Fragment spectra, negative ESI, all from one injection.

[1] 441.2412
61.9884 13
67.9081 13
67.9122 7
405.2640 100 C24H37O5- (loss of HCl)
406.2684 11
423.2748 7
441.2400 53 precursor
-> The ion is C24H38ClO5-. Likely class: Steroids and steroid derivatives. Another ion of the same compound would help confirm this. Estimated probability 0.98. Eluted at 708 s. Collision energy 30.

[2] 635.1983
121.0294 100 C7H5O2-
165.0192 5 C8H5O4-
209.0455 33 C10H9O5-
225.0557 5 C14H9O3-
253.0714 6 C12H13O6-
313.0720 14 C17H13O6-
401.0865 8 C20H17O9-
533.1645 5 C26H29O12-
635.1974 33 precursor
-> C30H35O15-; most likely C30H36O15 as [M-H]-. No structure assigned. Estimated probability 0.73. Eluted at 705 s. Collision energy 30.

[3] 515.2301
59.0138 100 C2H3O2-
96.9599 12
120.0123 39
167.1078 10 C10H15O2-
372.2200 11
411.2174 6 C25H31O5-
455.2054 8 C26H31O7- (loss of C2H4O2)
473.2199 4 C26H33O8- (loss of C2H2O)
-> The ion is C28H35O9-. Estimated probability 0.96. Eluted at 701 s. Collision energy 30.

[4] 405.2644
123.0815 1 C8H11O-
219.1391 1 C14H19O2-
235.1703 1 C15H23O2-
289.2173 4 C19H29O2-
341.2488 1 C23H33O2- (loss of CH2O2 + H2O)
343.2643 3 C23H35O2- (loss of CH2O3)
361.2750 2 C23H37O3- (loss of CO2)
369.2437 1 C24H33O3- (loss of 2 H2O)
379.2851 2
405.2643 100 precursor
-> Formula C24H38O5, ion [M-H]-. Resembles 7-Ketodeoxycholic acid (CC(CCC(=O)O)C1CCC2C3C(=O)CC4CC(O)CCC4(C)C3CC(O)C12C) but not peak for peak; possibly an isomer. Possibly an in-source product of scan 1. Eluted at 706 s. Collision energy 30.

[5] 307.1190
187.0765 16 C12H11O2-
195.0662 26 C10H11O4-
215.0715 27 C13H11O3- (loss of C3H8O3)
218.0589 23 C12H10O4-•
219.0663 74 C12H11O4- (loss of C4H8O2)
233.0821 100 C13H13O4- (loss of C3H6O2)
248.1056 72 C14H16O4-•
263.1284 55 C15H19O4- (loss of CO2)
292.0952 41 C15H16O6-•
307.1194 74 precursor
-> The ion is C16H19O6-. Estimated probability 1.00. Eluted at 701 s. Collision energy 30.

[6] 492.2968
61.9884 29
74.0249 4 C2H4NO2-
84.0090 100 C3H2NO2-
448.3066 5 C26H42NO5- (loss of CO2)
-> Level 4: C27H42NO7-. Eluted at 698 s. Collision energy 30.

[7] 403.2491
271.2059 1 C19H27O-
287.2014 3 C19H27O2-
289.2173 19 C19H29O2-
290.2209 1
315.1968 2 C20H27O3- (loss of C4H8O2)
333.2072 5 C20H29O4- (loss of C4H6O)
403.2487 100 precursor
-> The ion is C24H35O5-. Likely class: Steroids and steroid derivatives. Estimated probability 1.00. Eluted at 709 s. Collision energy 30.

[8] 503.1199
96.0091 10
121.0294 100 C7H5O2-
225.0547 13 C14H9O3-
313.0717 48 C17H13O6-
357.0618 11 C18H13O8-
401.0876 71 C20H17O9-
402.0930 5
445.1135 5 C22H21O10- (loss of C2H2O2)
455.3166 6
503.1216 11 precursor
-> The ion is C24H23O12-. Estimated probability 0.97. Eluted at 694 s. Collision energy 30.

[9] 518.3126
69.0578 5
69.0617 5
102.0561 15 C4H8NO2-
128.0352 28 C5H6NO3-
146.0455 6 C5H8NO4-
389.2713 15 C24H37O4-
390.2758 4
474.3218 8 C28H44NO5- (loss of CO2)
500.3054 3
518.3128 100 precursor
-> The ion is C29H44NO7-. Likely class: Steroids and steroid derivatives. Estimated probability 1.00. Eluted at 703 s. Collision energy 30.

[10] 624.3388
71.0137 3 C3H3O2-
74.0247 31 C2H4NO2-
75.0087 5 C2H3O3-
85.0295 6 C4H5O2-
113.0247 5 C5H5O3-
386.3066 1 C25H40NO2-
448.3066 13 C26H42NO5-
449.3106 1
549.3080 1 C30H45O9- (loss of C2H5NO2)
624.3386 100 precursor
-> C32H50NO11-; most likely C32H51NO11 as [M-H]-. No structure assigned. Likely class: Steroids and steroid derivatives. Estimated probability 0.98. Eluted at 700 s. Collision energy 30.
Candidates for C32H51NO11 [M-H]-, with the chance of each: 0.18 Glycochenodeoxycholic acid 3-glucuronide, CC(CCC(=O)NCC(=O)O)C1CCC2C3C(O)CC4CC(OC5OC(C(=O)O)C(O)C(O)C5O)CCC4(C)C3CCC12C; 0.04 CC(CCC(=O)NCC(=O)O)C1CCC2C3CCC4CC(OC5OC(C(=O)O)C(O)C(O)C5O)CCC4(C)C3CC(O)C12C (in silico); 0.78 something else

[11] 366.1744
67.9157 19
84.0818 9 C5H10N-
120.0124 100 C3H6NO2S-
121.1020 9 C9H13-
201.1654 9 C15H21-
233.1375 8 C15H21S-
244.2066 8 C17H26N-
288.1974 17 C18H26NO2- (loss of CH2O2S)
322.1841 21 C18H28NO2S- (loss of CO2)
366.1734 75 precursor
-> C19H28NO4S-; most likely C19H29NO4S as [M-H]-. No structure assigned. Likely class: Carboxylic acids and derivatives. Estimated probability 0.96. Eluted at 696 s. Collision energy 30.

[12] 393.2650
275.2026 1 C18H27O2-
311.2383 1 C22H31O- (loss of CH6O4)
329.2483 3 C22H33O2- (loss of CH2O2 + H2O)
331.2639 1 C22H35O2- (loss of CH2O3)
349.2750 2 C22H37O3- (loss of CO2)
375.2557 1 C23H35O4- (loss of H2O)
393.2646 100 precursor
-> The ion is C23H37O5-. Likely class: Steroids and steroid derivatives. Estimated probability 1.00. Eluted at 702 s. Collision energy 30.

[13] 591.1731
67.9960 6
121.0294 100 C7H5O2-
165.0191 9 C8H5O4-
209.0455 33 C10H9O5-
225.0562 5 C14H9O3-
313.0717 16 C17H13O6-
357.0618 5 C18H13O8-
401.0865 6 C20H17O9-
489.1378 5 C24H25O11-
591.1716 45 precursor
-> C28H31O14-; most likely C28H32O14 as [M-H]-. No structure assigned. Estimated probability 0.91. Eluted at 702 s. Collision energy 30.

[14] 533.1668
121.0294 100 C7H5O2-
181.0660 5 C13H9O-
225.0555 8 C14H9O3-
313.0718 5 C17H13O6-
533.1667 72 precursor
-> The ion is C26H29O12-. Estimated probability 1.00. Eluted at 696 s. Collision energy 30.

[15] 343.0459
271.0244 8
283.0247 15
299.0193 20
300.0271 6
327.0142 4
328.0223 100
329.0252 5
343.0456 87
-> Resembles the [M-H]- spectrum of 3-O-methylquercetin (COc1c(-c2ccc(O)c(O)c2)oc2cc(O)cc(O)c2c1=O, m/z 315.0510); the precursor differs by +CO. That gives C17H12O8 ([M-H]-). The scaffold is a hypothesis. Eluted at 697 s. Collision energy 30.

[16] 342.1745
76.0315 6
188.1351 6
211.1524 100 C13H23S-
255.1424 45 C14H23O2S- (loss of C3H5NO2)
327.9361 7
328.0222 7
-> C17H28NO4S-; most likely C17H29NO4S as [M-H]-. No structure assigned. Likely class: Carboxylic acids and derivatives. Estimated probability 0.94. Eluted at 708 s. Collision energy 30.

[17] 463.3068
73.0294 76 C3H5O2-
371.2599 5 C24H35O3- (loss of C3H8O3)
389.2696 12 C24H37O4- (loss of C3H6O2)
405.2632 4 C24H37O5- (loss of C3H6O)
463.3063 100 precursor
-> The ion is C27H43O6-. Likely class: Steroids and steroid derivatives. Estimated probability 1.00. Eluted at 705 s. Collision energy 30.

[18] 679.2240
68.0344 6
121.0294 100 C7H5O2-
165.0193 6 C8H5O4-
209.0456 31 C10H9O5-
225.0558 5 C14H9O3-
253.0711 5 C12H13O6-
313.0715 14 C17H13O6-
401.0878 10 C20H17O9-
577.1944 7 C28H33O13-
679.2244 30 precursor
-> C32H39O16-; most likely C32H40O16 as [M-H]-. No structure assigned. Estimated probability 0.85. Eluted at 706 s. Collision energy 30.

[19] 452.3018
407.2800 100 C24H39O5- (loss of CH3NO)
425.2904 5 C24H41O6- (loss of HCN)
-> Ion C25H42NO6-; neutral C25H43NO6, RDBE 5; structure open. Eluted at 697 s. Collision energy 30.

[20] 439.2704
61.9881 6
66.0683 4
128.9659 6
148.9702 5
209.8734 4
301.0290 5
393.2643 100 C23H37O5- (loss of CH2O2)
439.2713 39 precursor
-> The ion is C24H39O7-. Estimated probability 0.99. Eluted at 703 s. Collision energy 30.

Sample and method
Mass spectrometer: Thermo Scientific Q Exactive Plus
Repository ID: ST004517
